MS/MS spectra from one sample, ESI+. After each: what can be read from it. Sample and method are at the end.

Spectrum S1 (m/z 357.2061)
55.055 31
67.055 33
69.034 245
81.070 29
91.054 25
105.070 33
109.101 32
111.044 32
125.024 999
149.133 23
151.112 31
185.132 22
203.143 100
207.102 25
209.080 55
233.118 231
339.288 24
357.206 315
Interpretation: Ion formula C22H29O4+; adduct and structure open. RT = 1103 s.
Peak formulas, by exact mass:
- 357.206 C22H29O4+ precursor
- 233.118 C14H17O3+ loss of C8H12O
- 203.143 C14H19O+ loss of C8H10O3
- 125.024 C6H5O3+
- 69.034 C4H5O+

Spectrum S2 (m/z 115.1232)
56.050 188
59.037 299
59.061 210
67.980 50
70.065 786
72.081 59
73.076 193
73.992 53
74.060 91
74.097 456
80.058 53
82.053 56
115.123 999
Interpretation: Ion formula C6H15N2+; adduct and structure open. Likely class: Organonitrogen compounds. RT = 1288 s.
Peak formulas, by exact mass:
- 115.123 C6H15N2+ precursor
- 74.097 C4H12N+ loss of C2H3N
- 73.076 C3H9N2+ loss of C3H6
- 72.081 C4H10N+ loss of C2H5N
- 70.065 C4H8N+ loss of C2H7N
- 59.061 C2H7N2+ loss of C4H8
- 56.050 C3H6N+ loss of C3H9N

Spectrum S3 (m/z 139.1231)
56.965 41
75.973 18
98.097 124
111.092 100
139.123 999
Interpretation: Ion formula C8H15N2+; adduct and structure open. RT = 31 s.
Peak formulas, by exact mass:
- 139.123 C8H15N2+ precursor
- 111.092 C6H11N2+ loss of C2H4
- 98.097 C6H12N+ loss of C2H3N

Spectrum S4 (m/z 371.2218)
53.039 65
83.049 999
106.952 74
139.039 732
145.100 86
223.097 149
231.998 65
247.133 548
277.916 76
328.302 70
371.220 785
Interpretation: Ion formula C23H31O4+; adduct and structure open. RT = 1110 s.
Peak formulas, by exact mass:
- 371.220 C23H31O4+ precursor
- 247.133 C15H19O3+ loss of C8H12O
- 223.097 C12H15O4+ loss of C11H16
- 139.039 C7H7O3+
- 83.049 C5H7O+
- 53.039 C4H5+

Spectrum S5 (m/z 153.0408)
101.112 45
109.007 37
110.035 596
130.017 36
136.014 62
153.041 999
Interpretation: C5H5N4O2+; most likely C5H4N4O2 as [M+H]+. No structure assigned. RT = 170 s.
Peak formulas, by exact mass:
- 153.041 C5H5N4O2+ precursor
- 110.035 C4H4N3O+ loss of HNCO
Ranked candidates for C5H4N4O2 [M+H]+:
- 0.38 Oxypurinol, O=c1nc2[nH][nH]cc-2c(=O)[nH]1
- 0.62 other

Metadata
Organism: Camellia sinensis
Acquired on: Thermo Q-Exactive Focus
Sample metadata: treatment: Liubao tea; time: 4 years storage; factory: Guangxi Wuzhou Maosheng Tea Industry Co. Ltd; material: dark tea leaves
Title: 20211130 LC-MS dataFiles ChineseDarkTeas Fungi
Tags: Chinese dark teas, fungi
